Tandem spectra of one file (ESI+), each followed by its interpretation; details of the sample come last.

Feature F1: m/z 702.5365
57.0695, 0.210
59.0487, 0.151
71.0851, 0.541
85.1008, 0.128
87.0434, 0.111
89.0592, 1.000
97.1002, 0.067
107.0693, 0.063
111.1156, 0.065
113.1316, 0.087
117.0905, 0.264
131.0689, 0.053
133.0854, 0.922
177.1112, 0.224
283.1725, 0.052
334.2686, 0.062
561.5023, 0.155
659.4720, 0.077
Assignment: C35H76NO12+; most likely C35H72O12 as [M+NH4]+. No structure assigned. Likely class: Organooxygen compounds. Observed at 10.2 min.
Chance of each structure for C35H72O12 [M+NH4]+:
0.30 CCCCCCCCCCCCCOCCOCCOCCOCCOCCOCCOCCOCCOCCOCCOCCO
0.08 CC(C)CCCCCCCCCCOCCOCCOCCOCCOCCOCCOCCOCCOCCOCCOCCO
0.62 something else
Annotated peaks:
57.0695: C4H9+
59.0487: C3H7O+
71.0851: C5H11+
85.1008: C6H13+
87.0434: C4H7O2+
89.0592: C4H9O2+
97.1002: C7H13+
107.0693: C4H11O3+
111.1156: C8H15+
113.1316: C8H17+
117.0905: C6H13O2+
131.0689: C6H11O3+
133.0854: C6H13O3+
177.1112: C8H17O4+

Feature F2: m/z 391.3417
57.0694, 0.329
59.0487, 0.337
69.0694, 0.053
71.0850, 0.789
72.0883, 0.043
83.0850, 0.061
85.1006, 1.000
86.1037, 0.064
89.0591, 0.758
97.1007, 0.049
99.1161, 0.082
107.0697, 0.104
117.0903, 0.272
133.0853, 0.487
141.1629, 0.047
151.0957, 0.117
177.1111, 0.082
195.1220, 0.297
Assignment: Level 3: related to the [M+H]+ ion of 3,6,9,12-Tetraoxatetracosan-1-ol, CCCCCCCCCCCCOCCOCCOCCOCCO, with +C2H4 (+28.0313 Da). That gives C22H46O5 ([M+H]+). The scaffold is a hypothesis. Observed at 10.7 min.
Annotated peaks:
57.0694: C4H9+
69.0694: C5H9+
71.0850: C5H11+
83.0850: C6H11+
85.1006: C6H13+
97.1007: C7H13+
99.1161: C7H15+
107.0697: C4H11O3+
117.0903: C6H13O2+
141.1629: C10H21+
151.0957: C6H15O4+
195.1220: C8H19O5+

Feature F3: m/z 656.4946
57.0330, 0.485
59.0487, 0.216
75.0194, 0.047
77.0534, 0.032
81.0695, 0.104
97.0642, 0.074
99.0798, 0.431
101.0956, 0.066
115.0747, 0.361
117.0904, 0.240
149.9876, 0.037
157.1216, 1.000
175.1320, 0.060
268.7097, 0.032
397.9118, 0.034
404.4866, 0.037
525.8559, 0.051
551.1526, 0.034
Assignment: C33H70NO11+; most likely C33H66O11 as [M+NH4]+. No structure assigned. Likely class: Organooxygen compounds. Observed at 9.7 min.
Chance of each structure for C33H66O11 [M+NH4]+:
0.10 C=CCOCC(C)OCC(C)OCC(C)OCC(C)OCC(C)OCC(C)OCC(C)OCC(C)OCC(C)OCC(C)O (in silico)
0.08 C=CCOC(C)COC(C)COC(C)COC(C)COC(C)COC(C)COC(C)COC(C)COC(C)COC(C)CO (in silico)
0.03 CCC(C)(C)C(=O)OCC(C)OCC(C)OCC(C)OCC(C)OCC(C)OCC(C)OCC(C)OCC(C)OCC(C)O
0.03 C=CCOCCCOCCCOCCCOCCCOCCCOCCCOCCCOCCCOCCCOCC(C)O
0.76 something else
Annotated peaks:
57.0330: C3H5O+
59.0487: C3H7O+
81.0695: C6H9+
97.0642: C6H9O+
99.0798: C6H11O+
101.0956: C6H13O+
115.0747: C6H11O2+
117.0904: C6H13O2+
157.1216: C9H17O2+
175.1320: C9H19O3+

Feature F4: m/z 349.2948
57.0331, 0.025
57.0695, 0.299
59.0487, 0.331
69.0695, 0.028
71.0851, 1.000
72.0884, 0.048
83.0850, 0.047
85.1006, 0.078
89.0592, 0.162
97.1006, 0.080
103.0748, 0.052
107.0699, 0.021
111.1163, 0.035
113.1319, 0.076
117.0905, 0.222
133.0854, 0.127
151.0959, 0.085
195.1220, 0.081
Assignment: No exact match. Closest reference: 3,6,9,12-Tetraoxatetracosan-1-ol, CCCCCCCCCCCCOCCOCCOCCOCCO ([M+H]+ 363.3105), shifted by -14.0157 (-CH2). Ion C19H41O5+, neutral C19H40O5. The formula is firmer than the structure. Observed at 9.8 min.
Annotated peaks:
57.0695: C4H9+
59.0487: C3H7O+
69.0695: C5H9+
71.0851: C5H11+
83.0850: C6H11+
85.1006: C6H13+
97.1006: C7H13+
103.0748: C5H11O2+
107.0699: C4H11O3+
111.1163: C8H15+
113.1319: C8H17+
117.0905: C6H13O2+
151.0959: C6H15O4+
195.1220: C8H19O5+

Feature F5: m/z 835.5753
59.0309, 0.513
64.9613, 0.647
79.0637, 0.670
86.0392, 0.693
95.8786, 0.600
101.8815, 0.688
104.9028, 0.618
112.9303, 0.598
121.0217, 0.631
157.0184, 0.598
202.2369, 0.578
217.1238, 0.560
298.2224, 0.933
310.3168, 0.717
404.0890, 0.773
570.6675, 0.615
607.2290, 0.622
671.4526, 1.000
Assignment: Not annotated. Observed at 10.4 min.

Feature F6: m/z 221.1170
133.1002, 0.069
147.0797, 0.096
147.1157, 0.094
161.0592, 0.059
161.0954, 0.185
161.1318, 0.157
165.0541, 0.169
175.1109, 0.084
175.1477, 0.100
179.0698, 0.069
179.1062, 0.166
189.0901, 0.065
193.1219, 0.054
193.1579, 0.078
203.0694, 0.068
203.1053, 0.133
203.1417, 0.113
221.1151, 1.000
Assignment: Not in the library, but it fragments like Terrecyclic Acid (C=C1C(=O)CC2C3CCC(C(=O)O)C12CC3(C)C) offset by -28.0313 = -C2H4. That gives C13H16O3 ([M+H]+). Treat the relationship as a lead only. Observed at 14.5 min.
Annotated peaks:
133.1002: C10H13+ loss of C3H4O3
147.0797: C10H11O+ loss of C3H6O2
147.1157: C11H15+ loss of C2H2O3
161.0954: C11H13O+ loss of C2H4O2
165.0541: C9H9O3+ loss of C4H8
175.1109: C12H15O+ loss of CH2O2
179.0698: C10H11O3+ loss of C3H6
179.1062: C11H15O2+ loss of C2H2O
193.1219: C12H17O2+ loss of CO
203.1053: C13H15O2+ loss of H2O
221.1151: C13H17O3+ precursor

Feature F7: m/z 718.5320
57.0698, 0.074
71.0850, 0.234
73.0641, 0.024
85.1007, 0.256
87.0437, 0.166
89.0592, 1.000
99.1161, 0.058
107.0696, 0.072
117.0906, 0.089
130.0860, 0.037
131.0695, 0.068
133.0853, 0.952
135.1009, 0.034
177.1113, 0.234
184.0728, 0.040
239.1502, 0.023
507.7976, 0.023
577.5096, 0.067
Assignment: C35H76NO13+; most likely C35H72O13 as [M+NH4]+. No structure assigned. Likely class: Organooxygen compounds. Observed at 9.7 min.
Chance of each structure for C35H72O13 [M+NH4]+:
0.48 CCCCCCCCCCCOCCOCCOCCOCCOCCOCCOCCOCCOCCOCCOCCOCCO
0.52 something else
Annotated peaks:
57.0698: C4H9+
71.0850: C5H11+
85.1007: C6H13+
87.0437: C4H7O2+
89.0592: C4H9O2+
99.1161: C7H15+
107.0696: C4H11O3+
117.0906: C6H13O2+
131.0695: C6H11O3+
133.0853: C6H13O3+
177.1113: C8H17O4+

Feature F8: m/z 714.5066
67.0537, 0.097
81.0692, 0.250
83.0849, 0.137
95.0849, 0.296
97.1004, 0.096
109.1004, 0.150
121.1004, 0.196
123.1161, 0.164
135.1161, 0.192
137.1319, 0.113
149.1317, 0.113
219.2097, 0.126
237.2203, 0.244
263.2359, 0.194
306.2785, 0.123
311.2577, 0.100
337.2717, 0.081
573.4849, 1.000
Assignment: phosphatidylethanolamine; PE 34:3; C39H72NO8P; [M+H]+. Only the total of carbons and double bonds is known. Observed at 12.9 min.
Annotated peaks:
67.0537: C5H7+
81.0692: C6H9+
83.0849: C6H11+
95.0849: C7H11+
97.1004: C7H13+
109.1004: C8H13+
121.1004: C9H13+
123.1161: C9H15+
135.1161: C10H15+
137.1319: C10H17+
149.1317: C11H17+
219.2097: C16H27+
237.2203: C16H29O+
263.2359: C18H31O+
306.2785: C20H36NO+
311.2577: C19H35O3+
337.2717: C21H37O3+
573.4849: C37H65O4+

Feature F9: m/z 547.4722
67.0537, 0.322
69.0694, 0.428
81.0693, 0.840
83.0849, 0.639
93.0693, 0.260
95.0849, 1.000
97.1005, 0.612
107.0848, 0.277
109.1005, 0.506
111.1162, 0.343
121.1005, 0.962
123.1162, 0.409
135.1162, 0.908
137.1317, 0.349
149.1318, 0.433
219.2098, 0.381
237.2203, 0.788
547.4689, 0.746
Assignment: Composition C35H63O4+; not identified further. Likely class: Glycerolipids. Observed at 14.0 min.
Annotated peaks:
67.0537: C5H7+
69.0694: C5H9+
81.0693: C6H9+
83.0849: C6H11+
93.0693: C7H9+
95.0849: C7H11+
97.1005: C7H13+
107.0848: C8H11+
109.1005: C8H13+
111.1162: C8H15+
121.1005: C9H13+
123.1162: C9H15+
135.1162: C10H15+
137.1317: C10H17+
149.1318: C11H17+
219.2098: C16H27+
237.2203: C16H29O+
547.4689: C35H63O4+ precursor

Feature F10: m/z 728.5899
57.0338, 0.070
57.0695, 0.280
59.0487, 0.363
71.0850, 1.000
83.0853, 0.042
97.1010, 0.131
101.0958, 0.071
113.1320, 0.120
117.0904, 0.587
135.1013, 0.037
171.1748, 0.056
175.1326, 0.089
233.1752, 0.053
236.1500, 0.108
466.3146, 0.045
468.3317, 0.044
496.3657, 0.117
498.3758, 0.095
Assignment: C38H82NO11+; most likely C38H78O11 as [M+NH4]+. No structure assigned. Likely class: Organooxygen compounds. Observed at 11.3 min.
Chance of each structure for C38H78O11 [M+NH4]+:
0.14 CCCCCCCCOC(C)COC(C)COC(C)COC(C)COC(C)COC(C)COC(C)COC(C)COC(C)COC(C)CO
0.09 CCCCCCCCOCC(C)OCC(C)OCC(C)OCC(C)OCC(C)OCC(C)OCC(C)OCC(C)OCC(C)OCC(C)O (in silico)
0.77 something else
Annotated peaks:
57.0338: C3H5O+
57.0695: C4H9+
59.0487: C3H7O+
71.0850: C5H11+
83.0853: C6H11+
97.1010: C7H13+
101.0958: C6H13O+
113.1320: C8H17+
117.0904: C6H13O2+
175.1326: C9H19O3+

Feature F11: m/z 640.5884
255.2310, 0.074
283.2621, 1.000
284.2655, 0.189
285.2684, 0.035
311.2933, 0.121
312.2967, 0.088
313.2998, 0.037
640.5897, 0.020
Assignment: Tentative composition C39H78NO5+. Observed at 12.5 min.
Annotated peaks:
255.2310: C16H31O2+
283.2621: C18H35O2+
311.2933: C20H39O2+
640.5897: C39H78NO5+ precursor

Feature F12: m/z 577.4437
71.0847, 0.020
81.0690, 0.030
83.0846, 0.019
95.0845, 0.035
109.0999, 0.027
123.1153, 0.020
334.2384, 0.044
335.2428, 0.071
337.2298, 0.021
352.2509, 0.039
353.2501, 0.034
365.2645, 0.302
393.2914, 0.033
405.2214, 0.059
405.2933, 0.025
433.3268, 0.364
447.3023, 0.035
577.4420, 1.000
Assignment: C33H62NaO6+; most likely C33H62O6 as [M+Na]+. No structure assigned. Likely class: Glycerolipids. Observed at 13.8 min.
Annotated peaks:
71.0847: C5H11+
81.0690: C6H9+
83.0846: C6H11+
95.0845: C7H11+
109.0999: C8H13+
123.1153: C9H15+
365.2645: C20H38NaO4+
433.3268: C25H46NaO4+
577.4420: C33H62NaO6+ precursor

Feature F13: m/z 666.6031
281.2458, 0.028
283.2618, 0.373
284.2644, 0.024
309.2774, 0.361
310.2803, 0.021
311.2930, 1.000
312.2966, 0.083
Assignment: Composition C41H80NO5+; not identified further. Observed at 12.3 min.
Annotated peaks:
283.2618: C18H35O2+
309.2774: C20H37O2+
311.2930: C20H39O2+

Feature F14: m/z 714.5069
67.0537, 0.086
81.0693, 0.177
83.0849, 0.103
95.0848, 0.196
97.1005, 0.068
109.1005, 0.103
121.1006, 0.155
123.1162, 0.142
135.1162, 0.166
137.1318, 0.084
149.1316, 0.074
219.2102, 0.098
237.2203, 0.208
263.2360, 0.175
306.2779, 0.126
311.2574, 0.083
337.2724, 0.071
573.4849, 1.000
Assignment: [M+H]+ of PE 34:3, C39H72NO8P (rule-based lipid annotation). Only the total of carbons and double bonds is known. Observed at 12.3 min.
Annotated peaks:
67.0537: C5H7+
81.0693: C6H9+
83.0849: C6H11+
95.0848: C7H11+
97.1005: C7H13+
109.1005: C8H13+
121.1006: C9H13+
123.1162: C9H15+
135.1162: C10H15+
137.1318: C10H17+
149.1316: C11H17+
219.2102: C16H27+
237.2203: C16H29O+
263.2360: C18H31O+
306.2779: C20H36NO+
311.2574: C19H35O3+
337.2724: C21H37O3+
573.4849: C37H65O4+

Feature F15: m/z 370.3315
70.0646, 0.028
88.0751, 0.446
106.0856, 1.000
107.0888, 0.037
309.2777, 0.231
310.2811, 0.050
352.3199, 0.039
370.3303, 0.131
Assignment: Tentative: FA 18:1 amide of diethanolamine (C22H43NO3, [M+H]+). Class: N-acyl amide. Observed at 10.3 min.
Annotated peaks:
70.0646: C4H8N+
88.0751: C4H10NO+
106.0856: C4H12NO2+
309.2777: C20H37O2+ loss of C2H7NO
352.3199: C22H42NO2+ loss of H2O
370.3303: C22H44NO3+ precursor

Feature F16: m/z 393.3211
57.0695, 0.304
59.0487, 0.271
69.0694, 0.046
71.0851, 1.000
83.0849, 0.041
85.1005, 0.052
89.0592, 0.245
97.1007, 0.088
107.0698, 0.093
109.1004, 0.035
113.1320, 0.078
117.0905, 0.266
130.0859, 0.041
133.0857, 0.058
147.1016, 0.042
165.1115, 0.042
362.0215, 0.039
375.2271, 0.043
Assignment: C21H45O6+; most likely C21H44O6 as [M+H]+. No structure assigned. Likely class: Organooxygen compounds. Observed at 9.8 min.
Chance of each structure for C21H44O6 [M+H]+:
0.15 CCCCCCCCOCC(C)OCC(C)OCC(C)OCCOCCO (in silico)
0.05 CCCCC(CC)COCC(C)OCC(C)OCC(C)OCCOCCO (in silico)
0.80 something else
Annotated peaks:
57.0695: C4H9+
59.0487: C3H7O+
69.0694: C5H9+
71.0851: C5H11+
83.0849: C6H11+
85.1005: C6H13+
97.1007: C7H13+
107.0698: C4H11O3+
113.1320: C8H17+
117.0905: C6H13O2+
147.1016: C7H15O3+
165.1115: C7H17O4+

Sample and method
Source given for the study: environmental samples
Mass spectrometer: LTQ Orbitrap Elite
Sample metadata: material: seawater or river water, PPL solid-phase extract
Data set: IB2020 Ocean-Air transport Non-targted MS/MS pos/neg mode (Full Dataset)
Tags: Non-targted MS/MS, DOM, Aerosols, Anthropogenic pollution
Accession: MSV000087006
